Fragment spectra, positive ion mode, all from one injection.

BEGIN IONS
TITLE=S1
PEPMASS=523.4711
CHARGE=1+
95.0855 999 C7H11+
97.1011 227 C7H13+
109.1011 619 C8H13+
111.1168 110 C8H15+
123.1167 298 C9H15+
137.1324 119 C10H17+
151.1478 40 C11H19+
211.2054 59 C14H27O+
239.2360 28
523.4694 83 precursor
END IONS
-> Composition C33H63O4+; not identified further. Class: Glycerolipids. Elutes at 67.6 min.

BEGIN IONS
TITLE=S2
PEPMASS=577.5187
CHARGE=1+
95.0855 999 C7H11+
97.1011 470 C7H13+
107.0855 127 C8H11+
109.1011 691 C8H13+
111.1168 193 C8H15+
121.1011 393 C9H13+
123.1167 357 C9H15+
135.1167 381 C10H15+
137.1323 136 C10H17+
149.1324 184 C11H17+
239.2368 134 C16H31O+
247.2419 118 C18H31+
265.2524 246 C18H33O+
577.5186 801 precursor
END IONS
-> Composition C37H69O4+; not identified further. Class: Glycerolipids. Elutes at 68.2 min.

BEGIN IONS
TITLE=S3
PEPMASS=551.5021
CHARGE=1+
95.0856 999 C7H11+
97.1012 264 C7H13+
109.1012 702 C8H13+
111.1166 90 C8H15+
117.0705 43 C9H9+
123.1168 349 C9H15+
125.1252 44
137.1324 151 C10H17+
157.8590 46
203.1370 40
239.2372 170 C16H31O+
419.1278 45
516.9497 42
551.5046 407 precursor
END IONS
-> Composition C35H67O4+; not identified further. Class: Glycerolipids. Elutes at 69.0 min.

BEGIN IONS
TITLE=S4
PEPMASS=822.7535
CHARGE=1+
95.0857 158 C7H11+
97.1013 74 C7H13+
109.1008 149 C8H13+
121.1010 83 C9H13+
123.1171 98 C9H15+
184.0729 117
211.2063 58 C14H27O+
239.2371 110 C16H31O+
313.2731 94 C19H37O3+
521.4602 64
523.4717 355 C33H63O4+
549.4870 999 C35H65O4+
551.5036 517 C35H67O4+
577.5190 351 C37H69O4+
END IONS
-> Level 3: TG 48:1 | C51H96O6 | [M+NH4]+. Elutes at 68.3 min.

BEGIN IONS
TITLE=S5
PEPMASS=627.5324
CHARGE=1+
91.0543 224 C7H7+
93.0699 202 C7H9+
95.0856 512 C7H11+
97.1012 163 C7H13+
105.0699 224 C8H9+
109.1012 290 C8H13+
119.0855 346 C9H11+
121.1011 162 C9H13+
123.1166 167 C9H15+
131.0854 163 C10H11+
133.1011 262 C10H13+
203.1795 211 C15H23+
341.3046 999 C21H41O3+
627.5337 267 precursor
END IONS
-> C41H71O4+; most likely C41H72O5 as [M+H-H2O]+. No structure assigned. Class: Glycerolipids. Elutes at 68.6 min.

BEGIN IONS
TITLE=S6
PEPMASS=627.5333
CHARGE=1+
91.0542 222 C7H7+
93.0695 174 C7H9+
95.0854 434 C7H11+
97.1015 136 C7H13+
105.0697 244 C8H9+
107.0850 147 C8H11+
109.1009 297 C8H13+
119.0853 264 C9H11+
121.1007 157 C9H13+
123.1167 181 C9H15+
133.1010 237 C10H13+
203.1792 174 C15H23+
341.3040 999 C21H41O3+
627.5385 183 precursor
END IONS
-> C41H71O4+; most likely C41H72O5 as [M+H-H2O]+. No structure assigned. Class: Glycerolipids. Elutes at 71.1 min.

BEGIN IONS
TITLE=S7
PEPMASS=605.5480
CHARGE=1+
95.0856 563 C7H11+
97.1012 342 C7H13+
109.1012 409 C8H13+
111.1168 171 C8H15+
121.1012 242 C9H13+
123.1168 219 C9H15+
135.1168 223 C10H15+
137.1324 111 C10H17+
149.1324 126 C11H17+
151.1480 62 C11H19+
247.2417 102 C18H31+
265.2524 205 C18H33O+
267.2682 64 C18H35O+
605.5494 999 precursor
END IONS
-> C39H73O4+; most likely C39H74O5 as [M+H-H2O]+. No structure assigned. Class: Glycerolipids. Elutes at 71.3 min.

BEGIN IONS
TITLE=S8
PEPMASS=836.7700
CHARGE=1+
95.0854 346 C7H11+
97.1011 189 C7H13+
109.1010 242 C8H13+
111.1167 112 C8H15+
123.1166 186 C9H15+
184.0730 357
239.2365 108 C16H31O+
265.2521 163 C18H33O+
537.4871 999 C34H65O4+
549.4869 460 C35H65O4+
563.5024 941 C36H67O4+
565.5175 243 C36H69O4+
577.5184 688 C37H69O4+
591.5330 274 C38H71O4+
END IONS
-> triacylglycerol; TG 49:1; C52H98O6; [M+NH4]+. Elutes at 68.0 min.

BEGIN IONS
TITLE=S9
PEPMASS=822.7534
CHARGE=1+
95.0856 237 C7H11+
97.1012 113 C7H13+
109.1012 178 C8H13+
111.1168 71 C8H15+
123.1167 118 C9H15+
137.1324 70 C10H17+
184.0732 174
211.2056 122 C14H27O+
239.2368 105 C16H31O+
265.2523 155 C18H33O+
523.4719 916 C33H63O4+
549.4875 999 C35H65O4+
551.5029 77 C35H67O4+
577.5189 901 C37H69O4+
END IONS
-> triacylglycerol; TG 48:1; C51H96O6; [M+NH4]+. Elutes at 67.3 min.

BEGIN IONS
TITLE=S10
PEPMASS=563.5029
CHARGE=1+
95.0856 638 C7H11+
97.1012 343 C7H13+
109.1011 389 C8H13+
111.1168 171 C8H15+
121.1012 326 C9H13+
123.1167 256 C9H15+
135.1167 294 C10H15+
137.1325 142 C10H17+
149.1324 146 C11H17+
151.1488 82 C11H19+
233.2260 75 C17H29+
239.2365 87 C16H31O+
251.2367 115 C17H31O+
563.5023 999 precursor
END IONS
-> Composition C36H67O4+; not identified further. Class: Glycerolipids. Elutes at 68.5 min.

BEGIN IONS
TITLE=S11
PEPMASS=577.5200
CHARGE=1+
95.0855 999 C7H11+
97.1012 467 C7H13+
107.0855 104 C8H11+
109.1011 665 C8H13+
111.1168 236 C8H15+
121.1011 366 C9H13+
123.1167 344 C9H15+
135.1167 347 C10H15+
137.1324 154 C10H17+
149.1323 186 C11H17+
239.2368 131 C16H31O+
247.2418 112 C18H31+
265.2522 235 C18H33O+
577.5184 838 precursor
END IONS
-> Composition C37H69O4+; not identified further. Class: Glycerolipids. Elutes at 71.6 min.

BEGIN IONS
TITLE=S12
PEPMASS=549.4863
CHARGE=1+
93.0700 106 C7H9+
95.0855 999 C7H11+
97.1012 441 C7H13+
107.0855 105 C8H11+
109.1011 697 C8H13+
111.1168 247 C8H15+
121.1012 409 C9H13+
123.1167 390 C9H15+
135.1168 353 C10H15+
137.1324 178 C10H17+
149.1324 186 C11H17+
211.2055 175 C14H27O+
265.2522 175 C18H33O+
549.4874 899 precursor
END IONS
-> Composition C35H65O4+; not identified further. Class: Glycerolipids. Elutes at 67.4 min.

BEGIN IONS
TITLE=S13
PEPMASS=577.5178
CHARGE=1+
93.0698 171 C7H9+
95.0854 999 C7H11+
97.1011 382 C7H13+
107.0854 150 C8H11+
109.1010 561 C8H13+
111.1167 135 C8H15+
121.1010 361 C9H13+
123.1166 231 C9H15+
135.1166 319 C10H15+
137.1321 72 C10H17+
149.1322 126 C11H17+
151.1478 52 C11H19+
163.1479 52 C12H19+
247.2416 45 C18H31+
END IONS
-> Composition C37H69O4+; not identified further. Class: Glycerolipids. Elutes at 70.5 min.

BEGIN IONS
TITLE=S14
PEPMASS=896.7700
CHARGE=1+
95.0855 315 C7H11+
97.1012 96 C7H13+
109.1011 245 C8H13+
117.0697 96 C9H9+
119.0854 91 C9H11+
123.1167 127 C9H15+
131.0853 126 C10H11+
133.1010 89 C10H13+
145.1007 91 C11H13+
239.2367 158 C16H31O+
311.2365 84 C22H31O+
313.2733 136 C19H37O3+
551.5031 999 C35H67O4+
623.5019 363 C41H67O4+
END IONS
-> triacylglycerol; TG 54:6; C57H98O6; [M+NH4]+. Only the total of carbons and double bonds is known. Elutes at 67.2 min.

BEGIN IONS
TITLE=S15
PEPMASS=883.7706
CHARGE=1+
95.0855 27 C7H11+
109.1012 19 C8H13+
123.1166 11 C9H15+
239.2370 14 C16H31O+
265.2521 19 C18H33O+
551.5042 18 C35H67O4+
573.4833 15 C35H66NaO4+
577.5186 143 C37H69O4+
579.5335 109
599.4999 151 C37H68NaO4+
601.5154 105 C37H70NaO4+
605.5492 125
627.5318 161 C39H72NaO4+
883.7715 999 precursor
END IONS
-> C55H104NaO6+; most likely C55H104O6 as [M+Na]+. No structure assigned. Class: Glycerolipids. Elutes at 70.4 min.

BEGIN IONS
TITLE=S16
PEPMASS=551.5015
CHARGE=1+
95.0856 999 C7H11+
97.1012 251 C7H13+
109.1011 649 C8H13+
111.1170 63 C8H15+
123.1168 302 C9H15+
137.1322 99 C10H17+
151.1474 34
165.1638 22
221.2253 27
239.2370 59 C16H31O+
298.3487 21
551.5012 74 precursor
END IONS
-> Composition C35H67O4+; not identified further. Class: Glycerolipids. Elutes at 71.3 min.

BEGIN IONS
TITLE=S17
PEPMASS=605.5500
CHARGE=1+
95.0856 765 C7H11+
96.0890 113
97.1012 443 C7H13+
109.1012 532 C8H13+
111.1168 235 C8H15+
121.1012 408 C9H13+
123.1167 247 C9H15+
135.1168 414 C10H15+
136.1200 113
149.1324 220 C11H17+
247.2419 138 C18H31+
265.2524 331 C18H33O+
266.2558 177
605.5465 999 precursor
END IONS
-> Composition C39H73O4+; not identified further. Class: Glycerolipids. Elutes at 68.6 min.

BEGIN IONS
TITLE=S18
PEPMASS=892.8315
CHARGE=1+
95.0855 316 C7H11+
97.1011 178 C7H13+
109.1010 272 C8H13+
111.1169 106 C8H15+
123.1167 172 C9H15+
135.1170 110 C10H15+
265.2522 141 C18H33O+
565.5184 107 C36H69O4+
577.5182 136 C37H69O4+
579.5342 332 C37H71O4+
591.5337 999 C38H71O4+
593.5494 576 C38H73O4+
605.5494 614 C39H73O4+
619.5645 744 C40H75O4+
END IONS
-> Lipid: TG 53:1 (C56H106O6, [M+NH4]+). Elutes at 70.9 min.

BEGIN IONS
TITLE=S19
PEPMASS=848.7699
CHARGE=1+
93.0699 177 C7H9+
95.0855 999 C7H11+
97.1013 356 C7H13+
109.1012 692 C8H13+
111.1169 159 C8H15+
121.1011 381 C9H13+
123.1168 430 C9H15+
135.1167 334 C10H15+
137.1321 206 C10H17+
313.2730 223 C19H37O3+
549.4872 306 C35H65O4+
551.5026 319 C35H67O4+
575.5026 479 C37H67O4+
577.5172 218 C37H69O4+
END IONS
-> triacylglycerol; TG 50:2; C53H98O6; [M+NH4]+. Elutes at 68.2 min.

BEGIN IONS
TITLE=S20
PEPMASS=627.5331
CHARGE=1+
91.0543 698 C7H7+
93.0699 394 C7H9+
95.0855 999 C7H11+
97.1011 303 C7H13+
105.0700 504 C8H9+
107.0854 251 C8H11+
109.1011 588 C8H13+
117.0697 205 C9H9+
119.0854 571 C9H11+
121.1011 229 C9H13+
123.1165 173 C9H15+
131.0853 286 C10H11+
133.1009 419 C10H13+
341.3040 591 C21H41O3+
END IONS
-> C41H71O4+; most likely C41H72O5 as [M+H-H2O]+. No structure assigned. Class: Glycerolipids. Elutes at 67.5 min.

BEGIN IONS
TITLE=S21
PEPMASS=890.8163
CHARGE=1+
93.0697 137 C7H9+
95.0854 999 C7H11+
97.1010 441 C7H13+
109.1010 603 C8H13+
111.1165 186 C8H15+
121.1009 383 C9H13+
123.1166 297 C9H15+
135.1165 421 C10H15+
137.1327 118 C10H17+
149.1324 162 C11H17+
265.2527 250 C18H33O+
577.5175 144 C37H69O4+
591.5333 533 C38H71O4+
603.5337 152 C39H71O4+
END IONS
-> triacylglycerol; TG 53:2; C56H104O6; [M+NH4]+. Sum composition; the individual chains are not resolved. Elutes at 69.2 min.

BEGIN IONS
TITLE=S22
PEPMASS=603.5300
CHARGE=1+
93.0699 232 C7H9+
95.0855 999 C7H11+
97.1012 581 C7H13+
107.0855 217 C8H11+
109.1011 647 C8H13+
111.1168 241 C8H15+
121.1011 708 C9H13+
123.1167 254 C9H15+
135.1167 715 C10H15+
149.1323 336 C11H17+
163.1479 142 C12H19+
247.2417 193 C18H31+
265.2522 320 C18H33O+
603.5342 398 precursor
END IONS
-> C39H71O4+; most likely C39H72O5 as [M+H-H2O]+. No structure assigned. Class: Glycerolipids. Elutes at 70.2 min.

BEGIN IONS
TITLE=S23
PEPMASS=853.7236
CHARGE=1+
95.0855 39 C7H11+
109.1010 29 C8H13+
135.1167 21 C10H15+
184.0731 21
265.2521 38 C18H33O+
549.4873 244 C35H65O4+
571.4689 228 C35H64NaO4+
575.5022 72
577.5175 78
597.4852 82 C37H66NaO4+
599.5002 77 C37H68NaO4+
603.5339 78
625.5159 93 C39H70NaO4+
853.7245 999 precursor
END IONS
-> C53H98NaO6+; most likely C53H98O6 as [M+Na]+. No structure assigned. Class: Glycerolipids. Elutes at 67.4 min.

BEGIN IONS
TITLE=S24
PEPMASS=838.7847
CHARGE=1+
95.0855 177 C7H11+
97.1012 88 C7H13+
109.1010 136 C8H13+
111.1166 34
123.1167 102 C9H15+
137.1322 52 C10H17+
184.0731 48
239.2367 118 C16H31O+
253.2522 39
537.4871 278 C34H65O4+
551.5029 528 C35H67O4+
565.5183 999 C36H69O4+
579.5344 179 C37H71O4+
593.5484 47 C38H73O4+
END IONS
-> Lipid: TG 49:0 (C52H100O6, [M+NH4]+). Elutes at 70.6 min.

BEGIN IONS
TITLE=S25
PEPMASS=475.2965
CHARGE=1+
91.0577 40
155.0098 40
163.9596 25
191.1765 25
251.0460 96 C12H12O4P+
260.9265 28
307.1091 520 C16H20O4P+
363.1715 999 C20H28O4P+
419.2338 670 C24H36O4P+ (C4H8 lost)
464.0126 25
END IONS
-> C28H44O4P+; most likely C28H43O4P as [M+H]+. No structure assigned. Class: Organic phosphoric acids and derivatives. Elutes at 68.2 min.
Structure candidates for C28H43O4P [M+H]+, most likely first: 0.35 bis(2,4-ditert-butylphenyl) hydrogen phosphate, CC(C)(C)c1ccc(OP(=O)(O)Oc2ccc(C(C)(C)C)cc2C(C)(C)C)c(C(C)(C)C)c1; 0.65 not listed

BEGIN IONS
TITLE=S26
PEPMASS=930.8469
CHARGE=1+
93.0695 156 C7H9+
95.0856 345 C7H11+
97.1015 145 C7H13+
109.1008 258 C8H13+
121.1008 186 C9H13+
123.1165 167 C9H15+
163.1477 107 C12H19+
289.2508 256
341.3022 171
579.5380 157
607.5680 528
629.5499 999 C41H73O4+
631.5609 166
657.5826 159 C43H77O4+
END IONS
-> triacylglycerol; TG 56:3; C59H108O6; [M+NH4]+. Elutes at 70.8 min.

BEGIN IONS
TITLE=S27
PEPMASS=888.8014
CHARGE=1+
93.0698 273 C7H9+
95.0855 999 C7H11+
97.1011 543 C7H13+
107.0854 238 C8H11+
109.1011 722 C8H13+
111.1168 319 C8H15+
121.1011 755 C9H13+
123.1166 321 C9H15+
135.1166 741 C10H15+
149.1321 392 C11H17+
251.2365 202 C17H31O+
265.2523 356 C18H33O+
589.5176 906 C38H69O4+
603.5354 338 C39H71O4+
END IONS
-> Lipid: TG 53:3 (C56H102O6, [M+NH4]+). Elutes at 68.0 min.

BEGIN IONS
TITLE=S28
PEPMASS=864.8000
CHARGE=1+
95.0855 313 C7H11+
97.1011 195 C7H13+
109.1011 237 C8H13+
111.1165 72 C8H15+
123.1166 187 C9H15+
135.1164 81 C10H15+
137.1325 79 C10H17+
239.2366 101 C16H31O+
265.2520 214 C18H33O+
563.5013 151 C36H67O4+
565.5181 999 C36H69O4+
577.5187 870 C37H69O4+
591.5340 911 C38H71O4+
605.5527 127
END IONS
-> [M+NH4]+ of TG 51:1, C54H102O6 (rule-based lipid annotation). Elutes at 69.3 min.

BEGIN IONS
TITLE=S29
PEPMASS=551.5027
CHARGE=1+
95.0855 999 C7H11+
97.1012 352 C7H13+
109.1011 699 C8H13+
111.1168 155 C8H15+
123.1166 436 C9H15+
125.1323 73 C9H17+
137.1320 169 C10H17+
151.1476 78 C11H19+
165.1640 45 C12H21+
221.2264 71 C16H29+
239.2366 268 C16H31O+
439.2033 120
495.2651 143
551.5020 959 precursor
END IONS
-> Composition C35H67O4+; not identified further. Class: Glycerolipids. Elutes at 70.1 min.

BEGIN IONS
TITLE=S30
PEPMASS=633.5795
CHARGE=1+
93.0698 101 C7H9+
95.0855 999 C7H11+
97.1012 595 C7H13+
107.0855 112 C8H11+
109.1011 661 C8H13+
111.1168 283 C8H15+
121.1011 339 C9H13+
123.1167 401 C9H15+
135.1167 334 C10H15+
137.1324 165 C10H17+
149.1323 186 C11H17+
151.1479 83 C11H19+
265.2525 136 C18H33O+
633.5806 956 precursor
END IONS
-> Tentative composition C41H77O4+. Elutes at 71.5 min.

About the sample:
Source: Homo sapiens
Acquired on: LTQ Orbitrap Velos
Preparation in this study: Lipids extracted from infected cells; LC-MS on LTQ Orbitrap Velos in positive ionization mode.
Sample metadata: time: 24 h post-infection; strain: 2B4; treatment: icSARS-CoV delta ORF6 mutant infection; material: cells; dose: MOI 5; method: lipidomics, positive ionization, LTQ Orbitrap Velos
Dataset: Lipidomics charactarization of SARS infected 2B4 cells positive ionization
